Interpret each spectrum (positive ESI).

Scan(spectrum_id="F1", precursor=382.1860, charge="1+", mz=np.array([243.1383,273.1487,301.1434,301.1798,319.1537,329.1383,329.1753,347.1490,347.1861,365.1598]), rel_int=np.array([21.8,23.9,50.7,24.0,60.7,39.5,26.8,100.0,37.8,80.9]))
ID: Likely formula C19H24O7 ([M+NH4]+, ion C19H28NO7+). RT = 6.1 min

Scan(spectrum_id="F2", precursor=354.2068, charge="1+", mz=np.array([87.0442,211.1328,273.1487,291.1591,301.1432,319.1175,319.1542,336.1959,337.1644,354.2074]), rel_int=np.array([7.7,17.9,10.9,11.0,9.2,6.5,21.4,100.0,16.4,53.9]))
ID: Ion formula C22H28NO3+; adduct and structure open. Likely class: Benzene and substituted derivatives. RT = 6.2 min

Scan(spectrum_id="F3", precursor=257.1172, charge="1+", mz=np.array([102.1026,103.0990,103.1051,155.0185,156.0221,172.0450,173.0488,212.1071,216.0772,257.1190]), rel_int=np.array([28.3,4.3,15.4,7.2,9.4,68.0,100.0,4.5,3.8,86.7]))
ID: Unassigned. RT = 6.1 min

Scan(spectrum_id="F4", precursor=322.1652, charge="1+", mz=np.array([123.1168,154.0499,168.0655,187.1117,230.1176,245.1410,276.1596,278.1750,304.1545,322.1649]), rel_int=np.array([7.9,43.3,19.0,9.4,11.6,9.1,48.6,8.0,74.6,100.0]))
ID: Likely formula C17H23NO5 ([M+H]+, ion C17H24NO5+). RT = 6.2 min

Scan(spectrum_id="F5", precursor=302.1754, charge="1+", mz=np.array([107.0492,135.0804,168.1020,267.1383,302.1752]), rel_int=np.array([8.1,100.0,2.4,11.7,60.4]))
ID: Ion formula C18H24NO3+; adduct and structure open. Likely class: Benzene and substituted derivatives. RT = 6.0 min

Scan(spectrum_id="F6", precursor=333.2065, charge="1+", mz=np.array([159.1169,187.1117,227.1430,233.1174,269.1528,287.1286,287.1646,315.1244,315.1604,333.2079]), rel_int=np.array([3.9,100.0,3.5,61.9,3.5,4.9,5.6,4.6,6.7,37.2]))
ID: Ion formula C20H29O4+; adduct and structure open. RT = 6.2 min

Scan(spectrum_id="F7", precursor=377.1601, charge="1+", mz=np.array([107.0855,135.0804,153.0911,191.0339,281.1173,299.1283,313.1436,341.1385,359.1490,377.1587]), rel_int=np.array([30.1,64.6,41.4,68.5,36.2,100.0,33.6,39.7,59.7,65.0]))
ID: Ion formula C20H25O7+; adduct and structure open. RT = 6.1 min

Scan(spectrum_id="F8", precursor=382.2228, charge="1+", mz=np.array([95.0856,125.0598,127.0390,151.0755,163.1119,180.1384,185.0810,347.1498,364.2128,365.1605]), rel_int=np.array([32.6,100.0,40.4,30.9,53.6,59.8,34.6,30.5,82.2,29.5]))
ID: Ion formula C20H32NO6+; adduct and structure open. RT = 6.0 min

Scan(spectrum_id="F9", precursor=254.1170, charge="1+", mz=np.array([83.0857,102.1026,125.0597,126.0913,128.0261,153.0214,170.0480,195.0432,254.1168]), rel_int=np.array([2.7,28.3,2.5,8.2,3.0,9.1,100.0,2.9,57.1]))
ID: Proguanil, C11H16ClN5, [M+H]+, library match (level 2). SMILES CC(C)N=C(N)N=C(N)Nc1ccc(Cl)cc1. (Organic nitrogen compounds > Organonitrogen compounds). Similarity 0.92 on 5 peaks. RT = 6.1 min

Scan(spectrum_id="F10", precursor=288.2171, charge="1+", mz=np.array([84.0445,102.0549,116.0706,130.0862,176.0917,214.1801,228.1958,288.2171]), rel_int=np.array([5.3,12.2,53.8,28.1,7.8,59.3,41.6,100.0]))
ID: Ion formula C15H30NO4+; adduct and structure open. RT = 6.1 min

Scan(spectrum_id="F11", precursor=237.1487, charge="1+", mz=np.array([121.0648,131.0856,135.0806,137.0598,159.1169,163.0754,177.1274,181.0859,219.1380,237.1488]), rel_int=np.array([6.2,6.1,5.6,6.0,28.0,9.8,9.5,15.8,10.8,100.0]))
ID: Likely formula C14H20O3 ([M+H]+, ion C14H21O3+). RT = 6.2 min

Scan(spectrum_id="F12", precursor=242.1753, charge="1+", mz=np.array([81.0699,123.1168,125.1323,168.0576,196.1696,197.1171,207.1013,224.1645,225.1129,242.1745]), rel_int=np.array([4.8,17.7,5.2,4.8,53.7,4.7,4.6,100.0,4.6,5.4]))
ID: Likely formula C13H23NO3 ([M+H]+, ion C13H24NO3+). RT = 6.1 min

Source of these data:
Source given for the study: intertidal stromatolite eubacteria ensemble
Mass spectrometer: Q Exactive
Site: S1
Method: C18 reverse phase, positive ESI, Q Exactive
Setting: stromatolite barrage pool
Material: pool water (dissolved organic matter)
Dataset: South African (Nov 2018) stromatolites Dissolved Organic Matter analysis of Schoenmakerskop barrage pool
